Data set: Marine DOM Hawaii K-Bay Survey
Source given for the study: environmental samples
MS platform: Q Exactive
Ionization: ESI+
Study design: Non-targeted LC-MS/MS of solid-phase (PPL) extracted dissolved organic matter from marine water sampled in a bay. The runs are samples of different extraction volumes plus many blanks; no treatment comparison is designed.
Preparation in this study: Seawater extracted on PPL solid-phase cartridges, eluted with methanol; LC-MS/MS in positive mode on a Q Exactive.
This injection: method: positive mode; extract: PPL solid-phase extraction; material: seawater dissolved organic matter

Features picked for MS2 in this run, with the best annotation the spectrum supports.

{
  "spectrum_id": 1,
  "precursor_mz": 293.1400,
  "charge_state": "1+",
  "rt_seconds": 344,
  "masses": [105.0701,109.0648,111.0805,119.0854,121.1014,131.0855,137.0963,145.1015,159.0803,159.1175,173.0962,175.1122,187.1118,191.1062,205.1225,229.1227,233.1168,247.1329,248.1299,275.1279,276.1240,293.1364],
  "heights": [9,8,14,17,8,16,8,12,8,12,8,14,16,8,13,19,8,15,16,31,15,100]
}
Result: The ion is C16H21O5+.
Assigned peaks: m/z 293.1364 precursor; m/z 275.1279 C16H19O4+ (loss of H2O); m/z 247.1329 C15H19O3+ (loss of CH2O2); m/z 233.1168 C14H17O3+ (loss of C2H4O2); m/z 229.1227 C15H17O2+ (loss of CH2O2 + H2O); m/z 205.1225 C13H17O2+ (loss of C3H4O3); m/z 191.1062 C12H15O2+ (loss of C4H6O3); m/z 187.1118 C13H15O+ (loss of C3H6O4); m/z 175.1122 C12H15O+ (loss of C4H6O4); m/z 173.0962 C12H13O+ (loss of C4H8O4); m/z 159.1175 C12H15+ (loss of C4H6O5); m/z 159.0803 C11H11O+ (loss of C5H10O4); m/z 145.1015 C11H13+ (loss of C5H8O5); m/z 137.0963 C9H13O+ (loss of C7H8O4); m/z 131.0855 C10H11+ (loss of C6H10O5); m/z 121.1014 C9H13+ (loss of C7H8O5); m/z 119.0854 C9H11+ (loss of C7H10O5); m/z 111.0805 C7H11O+ (loss of C9H10O4); m/z 109.0648 C7H9O+ (loss of C9H12O4); m/z 105.0701 C8H9+ (loss of C8H12O5)

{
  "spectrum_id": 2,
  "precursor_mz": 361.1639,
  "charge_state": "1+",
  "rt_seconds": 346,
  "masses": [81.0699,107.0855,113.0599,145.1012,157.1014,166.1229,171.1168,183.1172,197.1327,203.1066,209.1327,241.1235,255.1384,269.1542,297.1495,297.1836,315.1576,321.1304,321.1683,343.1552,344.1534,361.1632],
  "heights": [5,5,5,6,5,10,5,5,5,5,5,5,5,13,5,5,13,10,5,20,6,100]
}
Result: The ion is C20H25O6+.
Assigned peaks: m/z 361.1632 precursor; m/z 343.1552 C20H23O5+ (loss of H2O); m/z 315.1576 C19H23O4+ (loss of CH2O2); m/z 297.1495 C19H21O3+ (loss of CH2O2 + H2O); m/z 269.1542 C18H21O2+ (loss of C2H4O4); m/z 255.1384 C17H19O2+ (loss of C3H6O4); m/z 241.1235 C16H17O2+ (loss of C4H8O4); m/z 209.1327 C16H17+ (loss of C4H8O6); m/z 203.1066 C13H15O2+ (loss of C7H10O4); m/z 197.1327 C15H17+ (loss of C5H8O6); m/z 183.1172 C14H15+ (loss of C6H10O6); m/z 171.1168 C13H15+ (loss of C7H10O6); m/z 157.1014 C12H13+; m/z 145.1012 C11H13+; m/z 113.0599 C6H9O2+; m/z 107.0855 C8H11+; m/z 81.0699 C6H9+

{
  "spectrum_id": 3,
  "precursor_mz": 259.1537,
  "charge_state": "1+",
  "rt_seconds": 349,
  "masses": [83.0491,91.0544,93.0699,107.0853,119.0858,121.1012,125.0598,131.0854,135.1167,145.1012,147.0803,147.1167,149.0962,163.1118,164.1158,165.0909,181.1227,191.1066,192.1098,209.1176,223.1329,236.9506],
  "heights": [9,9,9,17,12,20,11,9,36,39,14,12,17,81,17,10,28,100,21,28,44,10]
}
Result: C13H23O5+; most likely C13H22O5 as [M+H]+. No structure assigned.
Assigned peaks: m/z 223.1329 C13H19O3+ (loss of 2 H2O); m/z 209.1176 C12H17O3+ (loss of CH6O2); m/z 191.1066 C12H15O2+ (loss of CH8O3); m/z 181.1227 C11H17O2+ (loss of C2H6O3); m/z 165.0909 C10H13O2+ (loss of C3H10O3); m/z 163.1118 C11H15O+ (loss of C2H8O4); m/z 149.0962 C10H13O+ (loss of C3H10O4); m/z 147.1167 C11H15+ (loss of C2H8O5); m/z 147.0803 C10H11O+ (loss of C3H12O4); m/z 145.1012 C11H13+ (loss of C2H10O5); m/z 135.1167 C10H15+ (loss of C3H8O5); m/z 131.0854 C10H11+ (loss of C3H12O5); m/z 125.0598 C7H9O2+ (loss of C6H14O3); m/z 121.1012 C9H13+ (loss of C4H10O5); m/z 119.0858 C9H11+ (loss of C4H12O5); m/z 107.0853 C8H11+ (loss of C5H12O5); m/z 93.0699 C7H9+ (loss of C6H14O5); m/z 91.0544 C7H7+ (loss of C6H16O5); m/z 83.0491 C5H7O+ (loss of C8H16O4)

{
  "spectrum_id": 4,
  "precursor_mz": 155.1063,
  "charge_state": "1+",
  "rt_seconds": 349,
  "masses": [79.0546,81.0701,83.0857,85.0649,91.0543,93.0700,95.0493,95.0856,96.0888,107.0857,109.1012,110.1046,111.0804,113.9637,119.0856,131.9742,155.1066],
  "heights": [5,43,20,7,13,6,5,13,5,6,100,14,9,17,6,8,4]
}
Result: C9H15O2+; most likely C9H14O2 as [M+H]+. No structure assigned.
Assigned peaks: m/z 155.1066 precursor; m/z 119.0856 C9H11+ (loss of 2 H2O); m/z 111.0804 C7H11O+ (loss of C2H4O); m/z 109.1012 C8H13+ (loss of CH2O2); m/z 107.0857 C8H11+ (loss of CH4O2); m/z 95.0856 C7H11+ (loss of C2H4O2); m/z 95.0493 C6H7O+ (loss of C3H8O); m/z 93.0700 C7H9+ (loss of C2H6O2); m/z 91.0543 C7H7+ (loss of C2H8O2); m/z 85.0649 C5H9O+ (loss of C4H6O); m/z 83.0857 C6H11+ (loss of C3H4O2); m/z 81.0701 C6H9+ (loss of C3H6O2); m/z 79.0546 C6H7+ (loss of C3H8O2)
Ranked candidates for C9H14O2 [M+H]+: 3-ethyl-2-ethylidenepentanedial, CC=C(C=O)C(CC)CC=O, p=6%; 5,5-dimethyl-3-methylideneoxepan-2-one, C=C1CC(C)(C)CCOC1=O, p=3%; 3-methylidene-4-propan-2-yloxan-2-one, C=C1C(=O)OCCC1C(C)C, p=3%; other, p=88%

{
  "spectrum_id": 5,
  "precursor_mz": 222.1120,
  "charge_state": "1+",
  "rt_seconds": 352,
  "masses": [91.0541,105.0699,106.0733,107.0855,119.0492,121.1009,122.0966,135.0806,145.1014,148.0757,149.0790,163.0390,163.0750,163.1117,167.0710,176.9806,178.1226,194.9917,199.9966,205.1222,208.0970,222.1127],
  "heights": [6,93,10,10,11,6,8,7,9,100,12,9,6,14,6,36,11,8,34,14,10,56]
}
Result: C12H16NO3+; most likely C12H15NO3 as [M+H]+. No structure assigned.
Assigned peaks: m/z 222.1127 precursor; m/z 208.0970 C11H14NO3+ (loss of CH2); m/z 178.1226 C11H16NO+ (loss of CO2); m/z 167.0710 C9H11O3+ (loss of C3H5N); m/z 163.1117 C11H15O+ (loss of CHNO2); m/z 163.0750 C10H11O2+ (loss of C2H5NO); m/z 163.0390 C9H7O3+ (loss of C3H9N); m/z 148.0757 C9H10NO+ (loss of C3H6O2); m/z 145.1014 C11H13+ (loss of CH3NO3); m/z 135.0806 C9H11O+ (loss of C3H5NO2); m/z 122.0966 C8H12N+ (loss of C4H4O3); m/z 121.1009 C9H13+ (loss of C3H3NO3); m/z 119.0492 C8H7O+ (loss of C4H9NO2); m/z 107.0855 C8H11+ (loss of C4H5NO3); m/z 105.0699 C8H9+ (loss of C4H7NO3); m/z 91.0541 C7H7+ (loss of C5H9NO3)

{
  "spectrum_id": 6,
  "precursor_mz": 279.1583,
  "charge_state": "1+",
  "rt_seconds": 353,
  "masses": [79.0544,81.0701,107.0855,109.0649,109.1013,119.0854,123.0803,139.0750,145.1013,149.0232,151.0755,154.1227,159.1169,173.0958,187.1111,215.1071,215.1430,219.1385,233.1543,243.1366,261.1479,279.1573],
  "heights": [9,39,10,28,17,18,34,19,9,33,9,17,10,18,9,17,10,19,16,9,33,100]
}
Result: The ion is C16H23O4+.
Assigned peaks: m/z 279.1573 precursor; m/z 261.1479 C16H21O3+ (loss of H2O); m/z 243.1366 C16H19O2+ (loss of 2 H2O); m/z 233.1543 C15H21O2+ (loss of CH2O2); m/z 219.1385 C14H19O2+ (loss of C2H4O2); m/z 215.1430 C15H19O+ (loss of CH2O2 + H2O); m/z 215.1071 C14H15O2+ (loss of C2H8O2); m/z 187.1111 C13H15O+ (loss of C3H8O3); m/z 173.0958 C12H13O+ (loss of C4H10O3); m/z 159.1169 C12H15+ (loss of C4H8O4); m/z 151.0755 C9H11O2+ (loss of C7H12O2); m/z 149.0232 C8H5O3+ (loss of C8H18O); m/z 145.1013 C11H13+ (loss of C5H10O4); m/z 139.0750 C8H11O2+ (loss of C8H12O2); m/z 123.0803 C8H11O+ (loss of C8H12O3); m/z 119.0854 C9H11+ (loss of C7H12O4); m/z 109.1013 C8H13+ (loss of C8H10O4); m/z 109.0649 C7H9O+ (loss of C9H14O3); m/z 107.0855 C8H11+ (loss of C8H12O4); m/z 81.0701 C6H9+ (loss of C10H14O4); m/z 79.0544 C6H7+

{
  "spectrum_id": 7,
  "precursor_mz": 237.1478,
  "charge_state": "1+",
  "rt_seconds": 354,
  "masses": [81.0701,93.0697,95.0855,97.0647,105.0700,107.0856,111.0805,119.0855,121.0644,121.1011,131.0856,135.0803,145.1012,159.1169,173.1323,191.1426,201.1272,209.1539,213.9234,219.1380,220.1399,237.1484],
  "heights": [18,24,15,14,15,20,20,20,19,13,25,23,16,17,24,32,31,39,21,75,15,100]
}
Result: The ion is C14H21O3+.
Assigned peaks: m/z 237.1484 precursor; m/z 219.1380 C14H19O2+ (loss of H2O); m/z 209.1539 C13H21O2+ (loss of CO); m/z 201.1272 C14H17O+ (loss of 2 H2O); m/z 191.1426 C13H19O+ (loss of CH2O2); m/z 173.1323 C13H17+ (loss of CH2O2 + H2O); m/z 159.1169 C12H15+ (loss of C2H6O3); m/z 145.1012 C11H13+ (loss of C3H8O3); m/z 135.0803 C9H11O+ (loss of C5H10O2); m/z 131.0856 C10H11+ (loss of C4H10O3); m/z 121.1011 C9H13+ (loss of C5H8O3); m/z 121.0644 C8H9O+ (loss of C6H12O2); m/z 119.0855 C9H11+ (loss of C5H10O3); m/z 111.0805 C7H11O+ (loss of C7H10O2); m/z 107.0856 C8H11+ (loss of C6H10O3); m/z 105.0700 C8H9+ (loss of C6H12O3); m/z 97.0647 C6H9O+ (loss of C8H12O2); m/z 95.0855 C7H11+ (loss of C7H10O3); m/z 93.0697 C7H9+ (loss of C7H12O3); m/z 81.0701 C6H9+ (loss of C8H12O3)

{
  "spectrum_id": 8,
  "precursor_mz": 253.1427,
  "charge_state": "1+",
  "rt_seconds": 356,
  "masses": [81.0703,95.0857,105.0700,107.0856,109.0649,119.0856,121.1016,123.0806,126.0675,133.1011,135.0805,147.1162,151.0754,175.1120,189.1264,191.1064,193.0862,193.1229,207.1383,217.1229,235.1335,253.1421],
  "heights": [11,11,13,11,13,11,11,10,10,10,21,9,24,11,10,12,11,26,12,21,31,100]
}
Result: The ion is C14H21O4+.
Assigned peaks: m/z 253.1421 precursor; m/z 235.1335 C14H19O3+ (loss of H2O); m/z 217.1229 C14H17O2+ (loss of 2 H2O); m/z 207.1383 C13H19O2+ (loss of CH2O2); m/z 193.1229 C12H17O2+ (loss of C2H4O2); m/z 193.0862 C11H13O3+ (loss of C3H8O); m/z 191.1064 C12H15O2+ (loss of C2H6O2); m/z 189.1264 C13H17O+ (loss of CH2O2 + H2O); m/z 175.1120 C12H15O+ (loss of C2H6O3); m/z 151.0754 C9H11O2+ (loss of C5H10O2); m/z 147.1162 C11H15+ (loss of C3H6O4); m/z 135.0805 C9H11O+ (loss of C5H10O3); m/z 133.1011 C10H13+ (loss of C4H8O4); m/z 123.0806 C8H11O+ (loss of C6H10O3); m/z 121.1016 C9H13+ (loss of C5H8O4); m/z 119.0856 C9H11+ (loss of C5H10O4); m/z 109.0649 C7H9O+ (loss of C7H12O3); m/z 107.0856 C8H11+ (loss of C6H10O4); m/z 105.0700 C8H9+ (loss of C6H12O4); m/z 95.0857 C7H11+ (loss of C7H10O4); m/z 81.0703 C6H9+ (loss of C8H12O4)

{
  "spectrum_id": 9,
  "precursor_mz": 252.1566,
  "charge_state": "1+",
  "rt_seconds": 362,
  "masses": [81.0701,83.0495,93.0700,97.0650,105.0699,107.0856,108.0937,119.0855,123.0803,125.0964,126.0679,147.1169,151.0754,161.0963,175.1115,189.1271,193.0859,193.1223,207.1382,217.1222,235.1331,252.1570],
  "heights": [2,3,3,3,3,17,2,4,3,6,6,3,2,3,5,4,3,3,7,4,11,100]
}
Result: The ion is C12H23NNaO3+. This ion alone may not settle the call.
Assigned peaks: m/z 252.1570 precursor; m/z 193.1223 C12H17O2+ (loss of H6NNaO); m/z 175.1115 C12H15O+ (loss of H8NNaO2); m/z 161.0963 C11H13O+ (loss of CH10NNaO2); m/z 151.0754 C9H11O2+ (loss of C3H12NNaO); m/z 147.1169 C11H15+ (loss of CH8NNaO3); m/z 125.0964 C8H13O+ (loss of C4H10NNaO2); m/z 123.0803 C8H11O+ (loss of C4H12NNaO2); m/z 119.0855 C9H11+ (loss of C3H12NNaO3); m/z 107.0856 C8H11+ (loss of C4H12NNaO3); m/z 105.0699 C8H9+ (loss of C4H14NNaO3); m/z 97.0650 C6H9O+ (loss of C6H14NNaO2); m/z 93.0700 C7H9+ (loss of C5H14NNaO3); m/z 83.0495 C5H7O+ (loss of C7H16NNaO2); m/z 81.0701 C6H9+ (loss of C6H14NNaO3)

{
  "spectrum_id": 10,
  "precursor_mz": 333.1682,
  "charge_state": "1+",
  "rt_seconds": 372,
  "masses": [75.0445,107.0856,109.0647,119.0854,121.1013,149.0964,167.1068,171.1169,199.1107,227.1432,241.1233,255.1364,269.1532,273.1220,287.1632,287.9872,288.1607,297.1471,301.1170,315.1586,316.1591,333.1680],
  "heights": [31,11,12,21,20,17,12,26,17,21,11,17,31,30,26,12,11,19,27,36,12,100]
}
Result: The ion is C19H25O5+.
Assigned peaks: m/z 333.1680 precursor; m/z 315.1586 C19H23O4+ (loss of H2O); m/z 297.1471 C19H21O3+ (loss of 2 H2O); m/z 287.1632 C18H23O3+ (loss of CH2O2); m/z 269.1532 C18H21O2+ (loss of CH2O2 + H2O); m/z 255.1364 C17H19O2+ (loss of C2H6O3); m/z 241.1233 C16H17O2+ (loss of C3H8O3); m/z 227.1432 C16H19O+ (loss of C3H6O4); m/z 199.1107 C14H15O+ (loss of C5H10O4); m/z 171.1169 C13H15+ (loss of C6H10O5); m/z 167.1068 C10H15O2+ (loss of C9H10O3); m/z 149.0964 C10H13O+ (loss of C9H12O4); m/z 121.1013 C9H13+; m/z 119.0854 C9H11+; m/z 109.0647 C7H9O+; m/z 107.0856 C8H11+; m/z 75.0445 C3H7O2+

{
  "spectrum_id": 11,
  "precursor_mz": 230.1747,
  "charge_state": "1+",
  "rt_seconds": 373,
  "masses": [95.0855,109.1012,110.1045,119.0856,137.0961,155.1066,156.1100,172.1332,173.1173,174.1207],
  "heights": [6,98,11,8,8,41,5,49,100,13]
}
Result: The ion is C12H24NO3+.
Assigned peaks: m/z 173.1173 C9H17O3+ (loss of C3H7N); m/z 172.1332 C9H18NO2+ (loss of C3H6O); m/z 155.1066 C9H15O2+ (loss of C3H9NO); m/z 137.0961 C9H13O+ (loss of C3H11NO2); m/z 119.0856 C9H11+ (loss of C3H13NO3); m/z 109.1012 C8H13+ (loss of C4H11NO3); m/z 95.0855 C7H11+ (loss of C5H13NO3)

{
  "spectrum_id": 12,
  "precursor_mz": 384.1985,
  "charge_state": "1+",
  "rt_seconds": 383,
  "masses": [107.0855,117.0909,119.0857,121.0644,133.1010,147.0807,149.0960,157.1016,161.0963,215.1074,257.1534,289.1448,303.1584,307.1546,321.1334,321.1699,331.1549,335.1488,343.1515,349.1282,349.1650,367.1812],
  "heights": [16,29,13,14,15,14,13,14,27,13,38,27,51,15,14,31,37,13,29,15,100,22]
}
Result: C19H30NO7+; most likely C19H26O7 as [M+NH4]+. No structure assigned.
Assigned peaks: m/z 349.1650 C19H25O6+ (loss of H2O + NH3); m/z 335.1488 C18H23O6+ (loss of CH7NO); m/z 331.1549 C19H23O5+ (loss of 2 H2O + NH3); m/z 321.1699 C18H25O5+ (loss of CH5NO2); m/z 321.1334 C17H21O6+ (loss of C2H9NO); m/z 307.1546 C17H23O5+ (loss of C2H7NO2); m/z 303.1584 C18H23O4+ (loss of CH7NO3); m/z 289.1448 C17H21O4+ (loss of C2H9NO3); m/z 257.1534 C17H21O2+ (loss of C2H9NO5); m/z 161.0963 C11H13O+; m/z 157.1016 C12H13+; m/z 149.0960 C10H13O+; m/z 147.0807 C10H11O+; m/z 133.1010 C10H13+; m/z 121.0644 C8H9O+; m/z 119.0857 C9H11+; m/z 117.0909 C6H13O2+; m/z 107.0855 C8H11+

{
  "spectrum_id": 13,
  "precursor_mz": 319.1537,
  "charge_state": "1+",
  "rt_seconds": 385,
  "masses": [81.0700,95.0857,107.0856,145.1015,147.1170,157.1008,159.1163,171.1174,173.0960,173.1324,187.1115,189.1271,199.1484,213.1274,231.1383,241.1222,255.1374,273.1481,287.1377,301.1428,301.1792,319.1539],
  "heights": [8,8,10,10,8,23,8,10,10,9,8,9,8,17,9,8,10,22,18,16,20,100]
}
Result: The ion is C18H23O5+.
Assigned peaks: m/z 319.1539 precursor; m/z 301.1428 C18H21O4+ (loss of H2O); m/z 273.1481 C17H21O3+ (loss of CH2O2); m/z 255.1374 C17H19O2+ (loss of CH2O2 + H2O); m/z 241.1222 C16H17O2+ (loss of C2H6O3); m/z 231.1383 C15H19O2+ (loss of C3H4O3); m/z 213.1274 C15H17O+ (loss of C3H6O4); m/z 199.1484 C15H19+ (loss of C3H4O5); m/z 189.1271 C13H17O+ (loss of C5H6O4); m/z 187.1115 C13H15O+ (loss of C5H8O4); m/z 173.1324 C13H17+ (loss of C5H6O5); m/z 173.0960 C12H13O+ (loss of C6H10O4); m/z 171.1174 C13H15+ (loss of C5H8O5); m/z 159.1163 C12H15+ (loss of C6H8O5); m/z 157.1008 C12H13+ (loss of C6H10O5); m/z 147.1170 C11H15+ (loss of C7H8O5); m/z 145.1015 C11H13+ (loss of C7H10O5); m/z 107.0856 C8H11+; m/z 95.0857 C7H11+; m/z 81.0700 C6H9+
Ranked candidates for C18H22O5 [M+H]+: Laurycolactone A, CC1=CC(=O)C2(C)C1CC(=O)C1(C)C3C(=O)OC(C3C)C(O)C21, p=15%; 3-hydroxy-5,17-dioxo-4,5-secoestra-2,10-diene-3-oic acid, CC12CCC3C(=CC=C(O)C(=O)O)C(=O)CCC3C1CCC2=O, p=7%; other, p=78%

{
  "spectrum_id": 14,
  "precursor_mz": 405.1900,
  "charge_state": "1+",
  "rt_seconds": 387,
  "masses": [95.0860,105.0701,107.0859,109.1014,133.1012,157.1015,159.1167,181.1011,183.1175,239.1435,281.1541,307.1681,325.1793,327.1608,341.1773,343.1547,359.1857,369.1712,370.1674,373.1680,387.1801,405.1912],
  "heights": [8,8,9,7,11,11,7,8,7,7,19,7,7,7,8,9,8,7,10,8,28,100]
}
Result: C22H29O7+; most likely C22H28O7 as [M+H]+. No structure assigned.
Assigned peaks: m/z 405.1912 precursor; m/z 387.1801 C22H27O6+ (loss of H2O); m/z 369.1712 C22H25O5+ (loss of 2 H2O); m/z 359.1857 C21H27O5+ (loss of CH2O2); m/z 343.1547 C20H23O5+ (loss of C2H6O2); m/z 341.1773 C21H25O4+ (loss of CH2O2 + H2O); m/z 327.1608 C20H23O4+ (loss of C2H6O3); m/z 325.1793 C21H25O3+ (loss of CH4O4); m/z 307.1681 C21H23O2+ (loss of CH6O5); m/z 281.1541 C19H21O2+ (loss of C3H8O5); m/z 239.1435 C17H19O+ (loss of C5H10O6); m/z 183.1175 C14H15+; m/z 181.1011 C14H13+; m/z 159.1167 C12H15+; m/z 157.1015 C12H13+; m/z 133.1012 C10H13+; m/z 109.1014 C8H13+; m/z 107.0859 C8H11+; m/z 105.0701 C8H9+; m/z 95.0860 C7H11+

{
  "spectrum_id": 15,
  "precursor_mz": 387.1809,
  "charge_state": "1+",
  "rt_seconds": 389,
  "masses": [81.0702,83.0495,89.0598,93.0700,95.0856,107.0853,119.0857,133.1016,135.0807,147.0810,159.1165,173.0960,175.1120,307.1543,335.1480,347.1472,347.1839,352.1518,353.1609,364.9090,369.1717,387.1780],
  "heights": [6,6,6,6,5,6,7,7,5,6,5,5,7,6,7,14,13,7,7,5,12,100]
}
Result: Best ion formula, uncertain: C22H27O6+.
Assigned peaks: m/z 387.1780 precursor; m/z 369.1717 C22H25O5+ (loss of H2O); m/z 347.1472 C19H23O6+ (loss of C3H4); m/z 335.1480 C18H23O6+ (loss of C4H4); m/z 307.1543 C17H23O5+ (loss of C5H4O); m/z 175.1120 C12H15O+; m/z 173.0960 C12H13O+; m/z 159.1165 C12H15+; m/z 147.0810 C10H11O+; m/z 135.0807 C9H11O+; m/z 133.1016 C10H13+; m/z 119.0857 C9H11+; m/z 107.0853 C8H11+; m/z 95.0856 C7H11+; m/z 93.0700 C7H9+; m/z 83.0495 C5H7O+; m/z 81.0702 C6H9+

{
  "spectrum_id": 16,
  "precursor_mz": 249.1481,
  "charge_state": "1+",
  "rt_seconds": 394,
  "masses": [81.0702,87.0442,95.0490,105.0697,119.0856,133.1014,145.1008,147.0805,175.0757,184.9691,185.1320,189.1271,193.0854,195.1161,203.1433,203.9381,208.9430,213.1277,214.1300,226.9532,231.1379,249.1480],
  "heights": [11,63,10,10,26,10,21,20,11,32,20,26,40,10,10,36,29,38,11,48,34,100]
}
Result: C15H21O3+; most likely C15H20O3 as [M+H]+. No structure assigned.
Assigned peaks: m/z 249.1480 precursor; m/z 231.1379 C15H19O2+ (loss of H2O); m/z 213.1277 C15H17O+ (loss of 2 H2O); m/z 203.1433 C14H19O+ (loss of CH2O2); m/z 195.1161 C15H15+ (loss of 3 H2O); m/z 193.0854 C11H13O3+ (loss of C4H8); m/z 189.1271 C13H17O+ (loss of C2H4O2); m/z 185.1320 C14H17+ (loss of CH2O2 + H2O); m/z 175.0757 C11H11O2+ (loss of C4H10O); m/z 147.0805 C10H11O+ (loss of C5H10O2); m/z 145.1008 C11H13+ (loss of C4H8O3); m/z 133.1014 C10H13+ (loss of C5H8O3); m/z 119.0856 C9H11+ (loss of C6H10O3); m/z 105.0697 C8H9+ (loss of C7H12O3); m/z 95.0490 C6H7O+ (loss of C9H14O2); m/z 87.0442 C4H7O2+ (loss of C11H14O); m/z 81.0702 C6H9+ (loss of C9H12O3)

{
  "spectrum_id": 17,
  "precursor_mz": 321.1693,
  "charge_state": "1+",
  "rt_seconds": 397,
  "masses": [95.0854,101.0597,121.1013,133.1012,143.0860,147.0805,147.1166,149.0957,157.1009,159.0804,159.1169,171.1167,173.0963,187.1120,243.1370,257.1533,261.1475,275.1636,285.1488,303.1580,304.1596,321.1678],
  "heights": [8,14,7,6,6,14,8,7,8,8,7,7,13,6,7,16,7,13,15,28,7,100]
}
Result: The ion is C18H25O5+.
Assigned peaks: m/z 321.1678 precursor; m/z 303.1580 C18H23O4+ (loss of H2O); m/z 285.1488 C18H21O3+ (loss of 2 H2O); m/z 275.1636 C17H23O3+ (loss of CH2O2); m/z 261.1475 C16H21O3+ (loss of C2H4O2); m/z 257.1533 C17H21O2+ (loss of CH2O2 + H2O); m/z 243.1370 C16H19O2+ (loss of C2H6O3); m/z 187.1120 C13H15O+ (loss of C5H10O4); m/z 173.0963 C12H13O+ (loss of C6H12O4); m/z 171.1167 C13H15+ (loss of C5H10O5); m/z 159.1169 C12H15+ (loss of C6H10O5); m/z 159.0804 C11H11O+ (loss of C7H14O4); m/z 157.1009 C12H13+ (loss of C6H12O5); m/z 149.0957 C10H13O+ (loss of C8H12O4); m/z 147.1166 C11H15+ (loss of C7H10O5); m/z 147.0805 C10H11O+ (loss of C8H14O4); m/z 143.0860 C11H11+ (loss of C7H14O5); m/z 133.1012 C10H13+ (loss of C8H12O5); m/z 121.1013 C9H13+; m/z 101.0597 C5H9O2+; m/z 95.0854 C7H11+

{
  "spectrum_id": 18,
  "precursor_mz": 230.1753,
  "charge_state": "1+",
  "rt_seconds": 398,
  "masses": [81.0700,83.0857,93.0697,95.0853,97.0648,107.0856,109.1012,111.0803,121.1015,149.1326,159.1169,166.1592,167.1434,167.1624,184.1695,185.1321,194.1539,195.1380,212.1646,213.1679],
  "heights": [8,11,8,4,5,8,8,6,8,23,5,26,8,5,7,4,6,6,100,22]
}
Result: C12H24NO3+; most likely C12H23NO3 as [M+H]+. No structure assigned. Likely class: Fatty Acyls.
Assigned peaks: m/z 212.1646 C12H22NO2+ (loss of H2O); m/z 195.1380 C12H19O2+ (loss of H2O + NH3); m/z 194.1539 C12H20NO+ (loss of 2 H2O); m/z 184.1695 C11H22NO+ (loss of CH2O2); m/z 167.1434 C11H19O+ (loss of CH5NO2); m/z 166.1592 C11H20N+ (loss of CH2O2 + H2O); m/z 159.1169 C12H15+ (loss of H9NO3); m/z 149.1326 C11H17+ (loss of CH7NO3); m/z 121.1015 C9H13+ (loss of C3H11NO3); m/z 111.0803 C7H11O+ (loss of C5H13NO2); m/z 109.1012 C8H13+ (loss of C4H11NO3); m/z 107.0856 C8H11+ (loss of C4H13NO3); m/z 97.0648 C6H9O+ (loss of C6H15NO2); m/z 95.0853 C7H11+ (loss of C5H13NO3); m/z 93.0697 C7H9+ (loss of C5H15NO3); m/z 83.0857 C6H11+ (loss of C6H13NO3); m/z 81.0700 C6H9+ (loss of C6H15NO3)
Ranked candidates for C12H23NO3 [M+H]+: 12-amino-12-oxododecanoic acid, NC(=O)CCCCCCCCCCC(=O)O (in silico), p=21%; other, p=79%

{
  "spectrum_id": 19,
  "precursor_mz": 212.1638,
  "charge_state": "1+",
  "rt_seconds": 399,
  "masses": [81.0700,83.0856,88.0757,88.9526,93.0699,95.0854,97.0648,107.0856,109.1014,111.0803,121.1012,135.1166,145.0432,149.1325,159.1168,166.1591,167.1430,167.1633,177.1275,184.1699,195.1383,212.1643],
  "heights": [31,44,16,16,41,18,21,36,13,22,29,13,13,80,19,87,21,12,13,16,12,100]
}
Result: The ion is C12H22NO2+.
Assigned peaks: m/z 212.1643 precursor; m/z 195.1383 C12H19O2+ (loss of NH3); m/z 184.1699 C11H22NO+ (loss of CO); m/z 177.1275 C12H17O+ (loss of H2O + NH3); m/z 167.1430 C11H19O+ (loss of CH3NO); m/z 166.1591 C11H20N+ (loss of CH2O2); m/z 159.1168 C12H15+ (loss of 2 H2O + NH3); m/z 149.1325 C11H17+ (loss of CH5NO2); m/z 135.1166 C10H15+ (loss of C2H7NO2); m/z 121.1012 C9H13+ (loss of C3H9NO2); m/z 111.0803 C7H11O+ (loss of C5H11NO); m/z 109.1014 C8H13+ (loss of C4H9NO2); m/z 107.0856 C8H11+ (loss of C4H11NO2); m/z 97.0648 C6H9O+ (loss of C6H13NO); m/z 95.0854 C7H11+ (loss of C5H11NO2); m/z 93.0699 C7H9+ (loss of C5H13NO2); m/z 88.0757 C4H10NO+ (loss of C8H12O); m/z 83.0856 C6H11+ (loss of C6H11NO2); m/z 81.0700 C6H9+ (loss of C6H13NO2)

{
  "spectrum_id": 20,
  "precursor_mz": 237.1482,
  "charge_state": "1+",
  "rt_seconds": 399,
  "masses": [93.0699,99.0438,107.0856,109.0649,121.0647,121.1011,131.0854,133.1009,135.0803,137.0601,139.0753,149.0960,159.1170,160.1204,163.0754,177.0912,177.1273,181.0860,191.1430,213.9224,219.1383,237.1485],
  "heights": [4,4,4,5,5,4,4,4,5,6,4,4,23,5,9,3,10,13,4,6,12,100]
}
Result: The ion is C14H21O3+.
Assigned peaks: m/z 237.1485 precursor; m/z 219.1383 C14H19O2+ (loss of H2O); m/z 191.1430 C13H19O+ (loss of CH2O2); m/z 181.0860 C10H13O3+ (loss of C4H8); m/z 177.1273 C12H17O+ (loss of C2H4O2); m/z 177.0912 C11H13O2+ (loss of C3H8O); m/z 163.0754 C10H11O2+ (loss of C4H10O); m/z 159.1170 C12H15+ (loss of C2H6O3); m/z 149.0960 C10H13O+ (loss of C4H8O2); m/z 139.0753 C8H11O2+ (loss of C6H10O); m/z 137.0601 C8H9O2+ (loss of C6H12O); m/z 135.0803 C9H11O+ (loss of C5H10O2); m/z 133.1009 C10H13+ (loss of C4H8O3); m/z 131.0854 C10H11+ (loss of C4H10O3); m/z 121.1011 C9H13+ (loss of C5H8O3); m/z 121.0647 C8H9O+ (loss of C6H12O2); m/z 109.0649 C7H9O+ (loss of C7H12O2); m/z 107.0856 C8H11+ (loss of C6H10O3); m/z 99.0438 C5H7O2+ (loss of C9H14O); m/z 93.0699 C7H9+ (loss of C7H12O3)
